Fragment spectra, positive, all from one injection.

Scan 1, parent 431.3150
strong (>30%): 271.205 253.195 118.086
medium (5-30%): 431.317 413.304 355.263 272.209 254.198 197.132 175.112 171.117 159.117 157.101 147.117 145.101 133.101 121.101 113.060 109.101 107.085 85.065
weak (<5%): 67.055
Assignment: C27H43O4+; most likely C27H42O4 as [M+H]+. No structure assigned. Class: Steroids and steroid derivatives. (p = 0.98). Retention time: 247 s.
Peak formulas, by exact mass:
- 67.055 C5H7+
- 85.065 C5H9O+
- 107.085 C8H11+
- 109.101 C8H13+
- 113.060 C6H9O2+
- 121.101 C9H13+
- 133.101 C10H13+
- 145.101 C11H13+
- 147.117 C11H15+
- 157.101 C12H13+
- 159.117 C12H15+
- 171.117 C13H15+
- 175.112 C12H15O+
- 197.132 C15H17+
- 253.195 C19H25+
- 271.205 C19H27O+
- 355.263 C24H35O2+
- 413.304 C27H41O3+
- 431.317 precursor

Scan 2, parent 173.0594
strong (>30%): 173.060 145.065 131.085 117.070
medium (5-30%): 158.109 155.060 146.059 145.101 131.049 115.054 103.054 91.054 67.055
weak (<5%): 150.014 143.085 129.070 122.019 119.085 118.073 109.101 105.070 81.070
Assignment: The ion is C11H9O2+. (p = 1.00). Retention time: 247 s.
Peak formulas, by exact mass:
- 91.054 C7H7+
- 103.054 C8H7+
- 115.054 C9H7+
- 117.070 C9H9+
- 131.049 C9H7O+
- 145.065 C10H9O+
- 173.060 precursor

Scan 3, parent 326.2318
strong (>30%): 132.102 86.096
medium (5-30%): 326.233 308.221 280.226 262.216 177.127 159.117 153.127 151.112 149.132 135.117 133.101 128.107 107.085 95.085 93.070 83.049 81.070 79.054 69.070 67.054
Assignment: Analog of JA-L-Ile (CCC=CCC1C(=O)CCC1CC(=O)NC(C(=O)O)C(C)CC); mass difference +2.0157, +H2. Ion C18H32NO4+, neutral C18H31NO4. The scaffold is a hypothesis. Retention time: 250 s.
Peak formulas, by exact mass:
- 67.054 C5H7+
- 69.070 C5H9+
- 79.054 C6H7+
- 81.070 C6H9+
- 83.049 C5H7O+
- 86.096 C5H12N+
- 93.070 C7H9+
- 95.085 C7H11+
- 107.085 C8H11+
- 128.107 C7H14NO+
- 132.102 C6H14NO2+
- 133.101 C10H13+
- 135.117 C10H15+
- 149.132 C11H17+
- 151.112 C10H15O+
- 153.127 C10H17O+
- 177.127 C12H17O+
- 262.216 C17H28NO+
- 280.226 C17H30NO2+
- 308.221 C18H30NO3+
- 326.233 precursor

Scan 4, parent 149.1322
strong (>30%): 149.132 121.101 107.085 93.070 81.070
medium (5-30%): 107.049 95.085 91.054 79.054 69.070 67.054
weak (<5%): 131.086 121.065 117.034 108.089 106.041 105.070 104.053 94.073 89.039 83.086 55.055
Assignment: The ion is C11H17+. (p = 1.00). Retention time: 250 s.
Peak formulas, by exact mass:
- 55.055 C4H7+
- 67.054 C5H7+
- 69.070 C5H9+
- 79.054 C6H7+
- 81.070 C6H9+
- 83.086 C6H11+
- 91.054 C7H7+
- 93.070 C7H9+
- 95.085 C7H11+
- 105.070 C8H9+
- 107.085 C8H11+
- 121.101 C9H13+
- 149.132 precursor

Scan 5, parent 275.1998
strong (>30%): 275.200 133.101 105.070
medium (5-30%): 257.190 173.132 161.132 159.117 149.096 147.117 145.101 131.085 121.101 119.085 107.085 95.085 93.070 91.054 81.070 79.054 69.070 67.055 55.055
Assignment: The ion is C18H27O2+. Class: Fatty Acyls. (p = 1.00). Retention time: 251 s.
Peak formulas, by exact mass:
- 55.055 C4H7+
- 67.055 C5H7+
- 69.070 C5H9+
- 79.054 C6H7+
- 81.070 C6H9+
- 91.054 C7H7+
- 93.070 C7H9+
- 95.085 C7H11+
- 105.070 C8H9+
- 107.085 C8H11+
- 119.085 C9H11+
- 121.101 C9H13+
- 131.085 C10H11+
- 133.101 C10H13+
- 145.101 C11H13+
- 147.117 C11H15+
- 149.096 C10H13O+
- 159.117 C12H15+
- 161.132 C12H17+
- 173.132 C13H17+
- 257.190 C18H25O+
- 275.200 precursor

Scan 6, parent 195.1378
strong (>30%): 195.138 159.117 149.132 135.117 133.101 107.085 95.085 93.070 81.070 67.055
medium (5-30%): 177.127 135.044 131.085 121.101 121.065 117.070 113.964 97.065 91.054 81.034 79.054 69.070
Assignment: The ion is C12H19O2+. (p = 1.00). Retention time: 252 s.
Peak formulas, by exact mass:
- 67.055 C5H7+
- 69.070 C5H9+
- 79.054 C6H7+
- 81.034 C5H5O+
- 81.070 C6H9+
- 91.054 C7H7+
- 93.070 C7H9+
- 95.085 C7H11+
- 97.065 C6H9O+
- 107.085 C8H11+
- 117.070 C9H9+
- 121.065 C8H9O+
- 121.101 C9H13+
- 131.085 C10H11+
- 133.101 C10H13+
- 135.117 C10H15+
- 149.132 C11H17+
- 159.117 C12H15+
- 177.127 C12H17O+
- 195.138 precursor

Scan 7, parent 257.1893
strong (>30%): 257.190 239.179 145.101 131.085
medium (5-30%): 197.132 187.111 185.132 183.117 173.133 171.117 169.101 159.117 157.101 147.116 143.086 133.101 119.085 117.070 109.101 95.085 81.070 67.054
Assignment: The ion is C18H25O+. (p = 1.00). Retention time: 252 s.
Peak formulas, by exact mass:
- 67.054 C5H7+
- 81.070 C6H9+
- 95.085 C7H11+
- 109.101 C8H13+
- 117.070 C9H9+
- 119.085 C9H11+
- 131.085 C10H11+
- 133.101 C10H13+
- 143.086 C11H11+
- 145.101 C11H13+
- 147.116 C11H15+
- 157.101 C12H13+
- 159.117 C12H15+
- 169.101 C13H13+
- 171.117 C13H15+
- 173.133 C13H17+
- 183.117 C14H15+
- 185.132 C14H17+
- 187.111 C13H15O+
- 197.132 C15H17+
- 239.179 C18H23+
- 257.190 precursor

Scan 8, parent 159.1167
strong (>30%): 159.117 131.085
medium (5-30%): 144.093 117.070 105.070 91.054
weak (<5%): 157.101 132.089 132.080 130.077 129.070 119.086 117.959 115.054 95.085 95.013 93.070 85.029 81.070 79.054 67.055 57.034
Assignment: The ion is C12H15+. (p = 1.00). Retention time: 252 s.
Peak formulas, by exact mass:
- 67.055 C5H7+
- 79.054 C6H7+
- 81.070 C6H9+
- 91.054 C7H7+
- 105.070 C8H9+
- 117.070 C9H9+
- 119.086 C9H11+
- 129.070 C10H9+
- 131.085 C10H11+
- 144.093 C11H12+•
- 159.117 precursor

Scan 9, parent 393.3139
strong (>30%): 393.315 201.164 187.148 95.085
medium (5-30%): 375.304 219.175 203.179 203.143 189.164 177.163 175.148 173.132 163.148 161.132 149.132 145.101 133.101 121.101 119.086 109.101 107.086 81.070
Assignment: The ion is C28H41O+. (p = 0.98). Retention time: 253 s.
Peak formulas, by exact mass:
- 81.070 C6H9+
- 95.085 C7H11+
- 107.086 C8H11+
- 109.101 C8H13+
- 119.086 C9H11+
- 121.101 C9H13+
- 133.101 C10H13+
- 145.101 C11H13+
- 149.132 C11H17+
- 161.132 C12H17+
- 163.148 C12H19+
- 173.132 C13H17+
- 175.148 C13H19+
- 177.163 C13H21+
- 187.148 C14H19+
- 189.164 C14H21+
- 201.164 C15H21+
- 203.143 C14H19O+
- 203.179 C15H23+
- 219.175 C15H23O+
- 375.304 C28H39+
- 393.315 precursor

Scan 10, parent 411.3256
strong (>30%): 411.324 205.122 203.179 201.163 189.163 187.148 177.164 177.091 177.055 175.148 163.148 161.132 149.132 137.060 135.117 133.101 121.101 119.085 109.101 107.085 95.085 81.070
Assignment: The ion is C28H43O2+. (p = 1.00). Retention time: 254 s.
Peak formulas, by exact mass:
- 81.070 C6H9+
- 95.085 C7H11+
- 107.085 C8H11+
- 109.101 C8H13+
- 119.085 C9H11+
- 121.101 C9H13+
- 133.101 C10H13+
- 135.117 C10H15+
- 137.060 C8H9O2+
- 149.132 C11H17+
- 161.132 C12H17+
- 163.148 C12H19+
- 175.148 C13H19+
- 177.091 C11H13O2+
- 177.164 C13H21+
- 187.148 C14H19+
- 189.163 C14H21+
- 201.163 C15H21+
- 203.179 C15H23+
- 205.122 C13H17O2+
- 411.324 precursor

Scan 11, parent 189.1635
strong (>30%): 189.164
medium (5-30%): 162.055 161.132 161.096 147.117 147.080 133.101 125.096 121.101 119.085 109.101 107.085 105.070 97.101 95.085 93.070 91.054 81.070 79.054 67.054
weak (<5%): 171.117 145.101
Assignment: The ion is C14H21+. (p = 1.00). Retention time: 255 s.
Peak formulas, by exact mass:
- 67.054 C5H7+
- 79.054 C6H7+
- 81.070 C6H9+
- 91.054 C7H7+
- 93.070 C7H9+
- 95.085 C7H11+
- 97.101 C7H13+
- 105.070 C8H9+
- 107.085 C8H11+
- 109.101 C8H13+
- 119.085 C9H11+
- 121.101 C9H13+
- 133.101 C10H13+
- 145.101 C11H13+
- 147.117 C11H15+
- 161.132 C12H17+
- 189.164 precursor

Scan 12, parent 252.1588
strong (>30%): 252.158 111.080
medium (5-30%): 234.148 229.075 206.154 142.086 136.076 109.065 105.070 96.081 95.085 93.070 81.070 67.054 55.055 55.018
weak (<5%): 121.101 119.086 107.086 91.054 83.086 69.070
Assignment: C14H22NO3+; most likely C14H21NO3 as [M+H]+. No structure assigned. (p = 0.82). Retention time: 256 s.
Peak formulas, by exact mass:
- 55.018 C3H3O+
- 55.055 C4H7+
- 67.054 C5H7+
- 69.070 C5H9+
- 81.070 C6H9+
- 83.086 C6H11+
- 91.054 C7H7+
- 93.070 C7H9+
- 95.085 C7H11+
- 96.081 C6H10N+
- 105.070 C8H9+
- 107.086 C8H11+
- 109.065 C7H9O+
- 111.080 C7H11O+
- 119.086 C9H11+
- 121.101 C9H13+
- 136.076 C8H10NO+
- 142.086 C7H12NO2+
- 206.154 C13H20NO+
- 234.148 C14H20NO2+
- 252.158 precursor

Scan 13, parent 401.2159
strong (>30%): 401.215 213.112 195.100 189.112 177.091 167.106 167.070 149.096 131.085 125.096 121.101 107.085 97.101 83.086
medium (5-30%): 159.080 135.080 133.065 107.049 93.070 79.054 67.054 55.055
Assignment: C20H33O8+; most likely C20H32O8 as [M+H]+. No structure assigned. (p = 0.92). Retention time: 257 s.
Peak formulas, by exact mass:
- 55.055 C4H7+
- 67.054 C5H7+
- 79.054 C6H7+
- 83.086 C6H11+
- 93.070 C7H9+
- 97.101 C7H13+
- 107.049 C7H7O+
- 107.085 C8H11+
- 121.101 C9H13+
- 125.096 C8H13O+
- 131.085 C10H11+
- 133.065 C9H9O+
- 135.080 C9H11O+
- 149.096 C10H13O+
- 159.080 C11H11O+
- 167.070 C9H11O3+
- 167.106 C10H15O2+
- 177.091 C11H13O2+
- 189.112 C9H17O4+
- 195.100 C11H15O3+
- 213.112 C11H17O4+
- 401.215 precursor

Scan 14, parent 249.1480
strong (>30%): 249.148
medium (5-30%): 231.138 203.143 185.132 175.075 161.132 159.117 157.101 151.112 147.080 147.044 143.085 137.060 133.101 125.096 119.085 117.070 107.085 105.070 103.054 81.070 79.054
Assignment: C15H21O3+; most likely C15H20O3 as [M+H]+. No structure assigned. (p = 0.87). Retention time: 258 s.
Peak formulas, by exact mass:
- 79.054 C6H7+
- 81.070 C6H9+
- 103.054 C8H7+
- 105.070 C8H9+
- 107.085 C8H11+
- 117.070 C9H9+
- 119.085 C9H11+
- 125.096 C8H13O+
- 133.101 C10H13+
- 137.060 C8H9O2+
- 143.085 C11H11+
- 147.044 C9H7O2+
- 147.080 C10H11O+
- 151.112 C10H15O+
- 157.101 C12H13+
- 159.117 C12H15+
- 161.132 C12H17+
- 175.075 C11H11O2+
- 185.132 C14H17+
- 203.143 C14H19O+
- 231.138 C15H19O2+
- 249.148 precursor

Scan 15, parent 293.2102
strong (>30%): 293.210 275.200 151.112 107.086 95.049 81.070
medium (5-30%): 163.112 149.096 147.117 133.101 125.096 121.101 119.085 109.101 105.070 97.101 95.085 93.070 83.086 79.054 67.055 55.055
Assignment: The ion is C18H29O3+. (p = 1.00). Retention time: 260 s.
Peak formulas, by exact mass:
- 55.055 C4H7+
- 67.055 C5H7+
- 79.054 C6H7+
- 81.070 C6H9+
- 83.086 C6H11+
- 93.070 C7H9+
- 95.049 C6H7O+
- 95.085 C7H11+
- 97.101 C7H13+
- 105.070 C8H9+
- 107.086 C8H11+
- 109.101 C8H13+
- 119.085 C9H11+
- 121.101 C9H13+
- 125.096 C8H13O+
- 133.101 C10H13+
- 147.117 C11H15+
- 149.096 C10H13O+
- 151.112 C10H15O+
- 163.112 C11H15O+
- 275.200 C18H27O2+
- 293.210 precursor

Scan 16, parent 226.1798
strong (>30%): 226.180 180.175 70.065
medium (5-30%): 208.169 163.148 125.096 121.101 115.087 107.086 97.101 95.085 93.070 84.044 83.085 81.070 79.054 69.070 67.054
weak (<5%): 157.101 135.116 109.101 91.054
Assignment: The ion is C13H24NO2+. (p = 0.99). Retention time: 261 s.
Peak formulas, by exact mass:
- 67.054 C5H7+
- 69.070 C5H9+
- 70.065 C4H8N+
- 79.054 C6H7+
- 81.070 C6H9+
- 83.085 C6H11+
- 84.044 C4H6NO+
- 91.054 C7H7+
- 93.070 C7H9+
- 95.085 C7H11+
- 97.101 C7H13+
- 107.086 C8H11+
- 109.101 C8H13+
- 121.101 C9H13+
- 125.096 C8H13O+
- 135.116 C10H15+
- 163.148 C12H19+
- 180.175 C12H22N+
- 208.169 C13H22NO+
- 226.180 precursor

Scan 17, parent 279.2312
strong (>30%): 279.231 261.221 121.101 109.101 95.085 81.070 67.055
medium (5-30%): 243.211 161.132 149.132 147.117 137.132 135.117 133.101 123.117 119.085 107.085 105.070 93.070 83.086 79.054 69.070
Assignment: The ion is C18H31O2+. Class: Fatty Acyls. (p = 1.00). Retention time: 261 s.
Peak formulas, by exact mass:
- 67.055 C5H7+
- 69.070 C5H9+
- 79.054 C6H7+
- 81.070 C6H9+
- 83.086 C6H11+
- 93.070 C7H9+
- 95.085 C7H11+
- 105.070 C8H9+
- 107.085 C8H11+
- 109.101 C8H13+
- 119.085 C9H11+
- 121.101 C9H13+
- 123.117 C9H15+
- 133.101 C10H13+
- 135.117 C10H15+
- 137.132 C10H17+
- 147.117 C11H15+
- 149.132 C11H17+
- 161.132 C12H17+
- 243.211 C18H27+
- 261.221 C18H29O+
- 279.231 precursor

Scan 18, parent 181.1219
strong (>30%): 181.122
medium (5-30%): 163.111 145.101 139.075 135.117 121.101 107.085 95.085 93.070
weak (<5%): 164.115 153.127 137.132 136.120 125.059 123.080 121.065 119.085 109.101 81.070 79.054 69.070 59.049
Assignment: Neutral formula C11H16O2 ([M+H]+); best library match Dihydroactinidiolide, SMILES CC1(C)CCCC2(C)OC(=O)C=C12. Compound class: Organoheterocyclic compounds > Benzofurans. Retention time: 264 s.
Peak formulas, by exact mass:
- 59.049 C3H7O+
- 69.070 C5H9+
- 79.054 C6H7+
- 81.070 C6H9+
- 93.070 C7H9+
- 95.085 C7H11+
- 107.085 C8H11+
- 109.101 C8H13+
- 119.085 C9H11+
- 121.065 C8H9O+
- 121.101 C9H13+
- 123.080 C8H11O+
- 125.059 C7H9O2+
- 135.117 C10H15+
- 137.132 C10H17+
- 139.075 C8H11O2+
- 145.101 C11H13+
- 153.127 C10H17O+
- 163.111 C11H15O+
- 181.122 precursor

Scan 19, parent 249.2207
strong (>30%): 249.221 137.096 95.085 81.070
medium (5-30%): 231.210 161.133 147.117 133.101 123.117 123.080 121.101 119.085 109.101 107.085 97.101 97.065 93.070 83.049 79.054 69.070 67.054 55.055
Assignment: The ion is C17H29O+. (p = 0.99). Retention time: 265 s.
Peak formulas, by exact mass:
- 55.055 C4H7+
- 67.054 C5H7+
- 69.070 C5H9+
- 79.054 C6H7+
- 81.070 C6H9+
- 83.049 C5H7O+
- 93.070 C7H9+
- 95.085 C7H11+
- 97.065 C6H9O+
- 97.101 C7H13+
- 107.085 C8H11+
- 109.101 C8H13+
- 119.085 C9H11+
- 121.101 C9H13+
- 123.080 C8H11O+
- 123.117 C9H15+
- 133.101 C10H13+
- 137.096 C9H13O+
- 147.117 C11H15+
- 161.133 C12H17+
- 231.210 C17H27+
- 249.221 precursor

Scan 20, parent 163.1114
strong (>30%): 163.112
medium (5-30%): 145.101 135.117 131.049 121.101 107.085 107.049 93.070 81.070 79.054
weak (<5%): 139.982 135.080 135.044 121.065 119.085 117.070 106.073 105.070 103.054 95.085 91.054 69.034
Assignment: The ion is C11H15O+. (p = 1.00). Retention time: 266 s.
Peak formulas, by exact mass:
- 69.034 C4H5O+
- 79.054 C6H7+
- 81.070 C6H9+
- 91.054 C7H7+
- 93.070 C7H9+
- 95.085 C7H11+
- 103.054 C8H7+
- 105.070 C8H9+
- 107.049 C7H7O+
- 107.085 C8H11+
- 117.070 C9H9+
- 119.085 C9H11+
- 121.065 C8H9O+
- 121.101 C9H13+
- 135.080 C9H11O+
- 135.117 C10H15+
- 145.101 C11H13+
- 163.112 precursor

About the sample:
Source given for the study: C57BL/6N
Mass spectrometer: Q Exactive
This injection: extract: methanol-water (1:1); method: C18 reverse phase, positive mode, Q Exactive; material: control food; latitude and longitude as deposited: 42.06 N, 87.67 W; time: pre sleep deprivation
Study: ONR Primary - Stool
Keywords: sleep, GNPS, ONR, Stool, Metabolomics
